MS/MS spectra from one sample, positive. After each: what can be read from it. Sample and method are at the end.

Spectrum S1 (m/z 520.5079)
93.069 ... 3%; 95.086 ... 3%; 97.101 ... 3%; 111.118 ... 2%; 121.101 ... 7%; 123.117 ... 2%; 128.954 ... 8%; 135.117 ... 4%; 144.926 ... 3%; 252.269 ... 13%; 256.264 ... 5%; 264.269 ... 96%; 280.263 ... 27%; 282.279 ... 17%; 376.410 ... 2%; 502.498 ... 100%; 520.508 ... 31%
Fragments are those of a ceramide. Mass fits Cer 18:1;O2/16:0, C34H67NO3, as [M+H-H2O]+. Double-bond positions are not determined. Observed at 0.4 min.
Peaks: m/z 121.101 C9H13+; m/z 252.269 C17H34N+; m/z 256.264 C16H34NO+; m/z 264.269 C18H34N+; m/z 280.263 C18H34NO+; m/z 282.279 C18H36NO+; m/z 502.498 C34H64NO+ loss of H2O; m/z 520.508 C34H66NO2+ (precursor)

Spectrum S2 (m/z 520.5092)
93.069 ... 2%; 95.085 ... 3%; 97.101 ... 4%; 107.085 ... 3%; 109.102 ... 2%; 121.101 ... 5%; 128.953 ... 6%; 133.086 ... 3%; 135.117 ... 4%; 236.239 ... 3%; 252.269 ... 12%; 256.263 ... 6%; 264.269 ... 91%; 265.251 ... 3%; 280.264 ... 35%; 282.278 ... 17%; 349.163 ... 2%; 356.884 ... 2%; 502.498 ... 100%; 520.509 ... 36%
[M+H-H2O]+ of Cer 18:1;O2/16:0, C34H67NO3 (rule-based lipid annotation). Double-bond positions are not determined. Observed at 1.1 min.
Peaks: m/z 97.101 C7H13+; m/z 121.101 C9H13+; m/z 252.269 C17H34N+; m/z 256.263 C16H34NO+; m/z 264.269 C18H34N+; m/z 280.264 C18H34NO+; m/z 282.278 C18H36NO+; m/z 502.498 C34H64NO+ loss of H2O; m/z 520.509 C34H66NO2+ (precursor)

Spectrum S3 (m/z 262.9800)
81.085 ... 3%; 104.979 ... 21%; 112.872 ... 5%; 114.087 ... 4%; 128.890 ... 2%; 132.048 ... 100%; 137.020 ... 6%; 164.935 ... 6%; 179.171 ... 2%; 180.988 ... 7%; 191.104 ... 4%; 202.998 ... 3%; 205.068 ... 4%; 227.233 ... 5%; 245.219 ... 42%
No confident match or formula. Observed at 1.2 min.

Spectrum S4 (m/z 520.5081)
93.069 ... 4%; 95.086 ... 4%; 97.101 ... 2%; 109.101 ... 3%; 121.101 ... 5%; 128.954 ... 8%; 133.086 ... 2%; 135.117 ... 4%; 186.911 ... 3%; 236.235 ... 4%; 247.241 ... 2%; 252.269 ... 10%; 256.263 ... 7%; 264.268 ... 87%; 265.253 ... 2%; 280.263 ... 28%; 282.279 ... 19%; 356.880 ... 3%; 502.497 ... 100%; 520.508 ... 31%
Lipid: Cer 18:1;O2/16:0 (C34H67NO3, [M+H-H2O]+). Double-bond positions are not determined. Observed at 1.3 min.
Peaks: m/z 95.086 C7H11+; m/z 121.101 C9H13+; m/z 135.117 C10H15+; m/z 252.269 C17H34N+; m/z 256.263 C16H34NO+; m/z 264.268 C18H34N+; m/z 280.263 C18H34NO+; m/z 282.279 C18H36NO+; m/z 502.497 C34H64NO+ loss of H2O; m/z 520.508 C34H66NO2+ (precursor)

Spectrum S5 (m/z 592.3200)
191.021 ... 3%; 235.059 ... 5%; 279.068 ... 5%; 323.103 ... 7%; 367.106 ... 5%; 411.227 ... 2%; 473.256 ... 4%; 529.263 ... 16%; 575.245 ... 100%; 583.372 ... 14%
Unassigned. Observed at 2.1 min.

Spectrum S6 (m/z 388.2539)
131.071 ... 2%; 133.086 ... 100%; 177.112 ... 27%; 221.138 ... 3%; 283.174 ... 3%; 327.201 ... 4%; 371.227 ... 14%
Best structure, with high confidence: Octaethylene glycol, OCCOCCOCCOCCOCCOCCOCCOCCO (C16H34O9, [M+NH4]+). Likely class: Organooxygen compounds. Observed at 2.6 min.
Peaks: m/z 133.086 C6H13O3+ (*CCOCCOCCO); m/z 177.112 C8H17O4+ (*CCOCCOCCOCCO); m/z 371.227 C16H35O9+ loss of NH3
Chance of each structure for C16H34O9 [M+NH4]+: Octaethylene glycol, OCCOCCOCCOCCOCCOCCOCCOCCO, p=92%; other, p=8%

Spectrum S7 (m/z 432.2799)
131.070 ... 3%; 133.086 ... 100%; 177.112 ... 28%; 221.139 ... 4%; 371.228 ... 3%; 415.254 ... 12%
Best structure, with high confidence: Nonaethylene glycol, OCCOCCOCCOCCOCCOCCOCCOCCOCCO (C18H38O10, [M+NH4]+). Likely class: Organooxygen compounds. Observed at 2.6 min.
Peaks: m/z 133.086 C6H13O3+ (*CCOCCOCCO); m/z 177.112 C8H17O4+ (*CCOCCOCCOCCO); m/z 221.139 C10H21O5+ (*CCOCCOCCOCCOCCO); m/z 415.254 C18H39O10+ loss of NH3
Chance of each structure for C18H38O10 [M+NH4]+: Nonaethylene glycol, OCCOCCOCCOCCOCCOCCOCCOCCOCCO, p=92%; other, p=8%

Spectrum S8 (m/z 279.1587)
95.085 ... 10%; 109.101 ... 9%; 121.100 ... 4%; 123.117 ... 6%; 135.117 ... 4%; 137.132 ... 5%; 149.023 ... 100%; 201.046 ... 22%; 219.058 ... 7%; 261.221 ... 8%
Ion C16H23O4+, likely [M+H]+ of C16H22O4; structure open. Likely class: Benzene and substituted derivatives. Observed at 3.5 min.
Peaks: m/z 95.085 C7H11+ loss of C9H12O4; m/z 109.101 C8H13+ loss of C8H10O4; m/z 121.100 C9H13+ loss of C7H10O4; m/z 123.117 C9H15+ loss of C7H8O4; m/z 135.117 C10H15+ loss of C6H8O4; m/z 137.132 C10H17+ loss of C6H6O4; m/z 149.023 C8H5O3+ loss of C8H18O
Chance of each structure for C16H22O4 [M+H]+: Dibutyl phthalate, CCCCOC(=O)c1ccccc1C(=O)OCCCC, p=30%; Diisobutyl phthalate, CC(C)COC(=O)c1ccccc1C(=O)OCC(C)C, p=5%; other, p=65%

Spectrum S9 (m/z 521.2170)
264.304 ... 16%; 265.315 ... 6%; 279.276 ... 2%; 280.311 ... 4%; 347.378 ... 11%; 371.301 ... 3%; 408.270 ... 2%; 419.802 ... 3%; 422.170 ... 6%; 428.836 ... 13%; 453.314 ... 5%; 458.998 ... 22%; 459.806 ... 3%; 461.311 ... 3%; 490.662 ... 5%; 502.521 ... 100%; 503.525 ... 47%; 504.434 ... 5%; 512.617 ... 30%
No confident match or formula. Observed at 4.8 min.

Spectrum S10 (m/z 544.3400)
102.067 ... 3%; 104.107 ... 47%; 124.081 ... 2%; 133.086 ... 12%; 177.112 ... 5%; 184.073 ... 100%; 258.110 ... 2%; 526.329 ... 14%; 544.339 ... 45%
Level 3: LPC 20:4 | C28H50NO7P | [M+H]+. The chain is known only by its carbons and double bonds. Observed at 6.8 min.
Peaks: m/z 104.107 C5H14NO+; m/z 184.073 C5H15NO4P+; m/z 526.329 C28H49NO6P+ loss of H2O; m/z 544.339 C28H51NO7P+ (precursor)

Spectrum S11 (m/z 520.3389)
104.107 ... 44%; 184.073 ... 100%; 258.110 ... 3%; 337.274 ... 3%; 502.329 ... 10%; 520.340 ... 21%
Level 3: LPC 18:2 | C26H50NO7P | [M+H]+. Observed at 7.1 min.
Peaks: m/z 104.107 C5H14NO+; m/z 184.073 C5H15NO4P+; m/z 502.329 C26H49NO6P+ loss of H2O; m/z 520.340 C26H51NO7P+ (precursor)

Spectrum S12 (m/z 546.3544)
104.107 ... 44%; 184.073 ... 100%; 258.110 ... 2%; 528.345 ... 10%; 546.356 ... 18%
LPC 20:3, C28H52NO7P, [M+H]+; lysophosphatidylcholine by its class-specific fragments. The chain is known only by its carbons and double bonds. Observed at 7.4 min.
Peaks: m/z 104.107 C5H14NO+; m/z 184.073 C5H15NO4P+; m/z 528.345 C28H51NO6P+ loss of H2O; m/z 546.356 C28H53NO7P+ (precursor)

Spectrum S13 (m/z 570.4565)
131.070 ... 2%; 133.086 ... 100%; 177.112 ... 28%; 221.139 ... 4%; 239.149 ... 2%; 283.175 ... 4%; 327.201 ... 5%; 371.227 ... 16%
Ion C29H64NO9+, likely [M+NH4]+ of C29H60O9; structure open. Likely class: Organooxygen compounds. Observed at 7.7 min.
Peaks: m/z 133.086 C6H13O3+; m/z 177.112 C8H17O4+; m/z 327.201 C14H31O8+; m/z 371.227 C16H35O9+ loss of C13H29N
Chance of each structure for C29H60O9 [M+NH4]+: CCCCCCCCCCCC(C)OCCOCCOCCOCCOCCOCCOCCOCCO, p=27%; CCCCCCCCCCCCCOCCOCCOCCOCCOCCOCCOCCOCCO, p=18%; other, p=55%

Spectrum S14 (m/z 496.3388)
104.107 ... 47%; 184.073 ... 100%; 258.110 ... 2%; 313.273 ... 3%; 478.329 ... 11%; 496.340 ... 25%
LPC 16:0, C24H50NO7P, [M+H]+; lysophosphatidylcholine by its class-specific fragments. The spectrum gives chain length, not branching or attachment site. Observed at 7.7 min.
Peaks: m/z 104.107 C5H14NO+; m/z 184.073 C5H15NO4P+; m/z 478.329 C24H49NO6P+ loss of H2O; m/z 496.340 C24H51NO7P+ (precursor)

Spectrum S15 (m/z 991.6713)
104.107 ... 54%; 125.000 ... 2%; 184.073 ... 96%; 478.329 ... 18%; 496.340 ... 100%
Ion formula C48H101N2O14P2+; adduct and structure open. Likely class: Glycerophospholipids. Observed at 7.8 min.
Peaks: m/z 104.107 C5H14NO+; m/z 184.073 C5H15NO4P+; m/z 478.329 C24H49NO6P+; m/z 496.340 C24H51NO7P+

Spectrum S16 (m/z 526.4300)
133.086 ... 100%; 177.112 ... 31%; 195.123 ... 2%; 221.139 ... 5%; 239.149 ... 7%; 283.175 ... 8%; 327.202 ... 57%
Ion C27H60NO8+, likely [M+NH4]+ of C27H56O8; structure open. Likely class: Organooxygen compounds. Observed at 7.8 min.
Peaks: m/z 239.149 C10H23O6+; m/z 283.175 C12H27O7+; m/z 327.202 C14H31O8+ loss of C13H29N
Chance of each structure for C27H56O8 [M+NH4]+: CCCCCCCCCCCCCOCCOCCOCCOCCOCCOCCOCCO, p=17%; CCCCCCCCCCCC(C)OCCOCCOCCOCCOCCOCCOCCO (in silico), p=9%; other, p=74%

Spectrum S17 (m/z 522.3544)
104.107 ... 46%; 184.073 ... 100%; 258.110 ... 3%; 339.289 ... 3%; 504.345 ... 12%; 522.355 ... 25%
Level 3: LPC 18:1 | C26H52NO7P | [M+H]+. Observed at 7.9 min.
Peaks: m/z 104.107 C5H14NO+; m/z 184.073 C5H15NO4P+; m/z 504.345 C26H51NO6P+ loss of H2O; m/z 522.355 C26H53NO7P+ (precursor)

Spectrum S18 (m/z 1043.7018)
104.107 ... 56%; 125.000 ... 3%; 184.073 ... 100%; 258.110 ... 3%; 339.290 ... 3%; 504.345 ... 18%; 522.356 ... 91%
Ion formula C52H105N2O14P2+; adduct and structure open. Likely class: Glycerophospholipids. Observed at 7.9 min.
Peaks: m/z 104.107 C5H14NO+; m/z 184.073 C5H15NO4P+; m/z 504.345 C26H51NO6P+

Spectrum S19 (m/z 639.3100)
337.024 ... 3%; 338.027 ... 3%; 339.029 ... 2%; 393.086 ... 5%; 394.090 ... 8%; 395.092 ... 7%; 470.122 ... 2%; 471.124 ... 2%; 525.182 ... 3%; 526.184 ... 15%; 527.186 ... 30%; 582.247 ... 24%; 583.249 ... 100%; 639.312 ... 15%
No confident match or formula. Observed at 8.0 min.

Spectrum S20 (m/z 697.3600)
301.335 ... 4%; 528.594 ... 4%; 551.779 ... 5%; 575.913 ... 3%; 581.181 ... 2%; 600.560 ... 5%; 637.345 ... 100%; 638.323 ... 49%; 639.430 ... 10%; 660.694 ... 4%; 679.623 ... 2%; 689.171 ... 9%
No annotation. Observed at 8.1 min.

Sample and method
Organism or sample type: Homo sapiens
Instrument: LTQ Velos ETD
Method: LC-MS/MS lipidomics positive mode
Material: blood plasma
Clinical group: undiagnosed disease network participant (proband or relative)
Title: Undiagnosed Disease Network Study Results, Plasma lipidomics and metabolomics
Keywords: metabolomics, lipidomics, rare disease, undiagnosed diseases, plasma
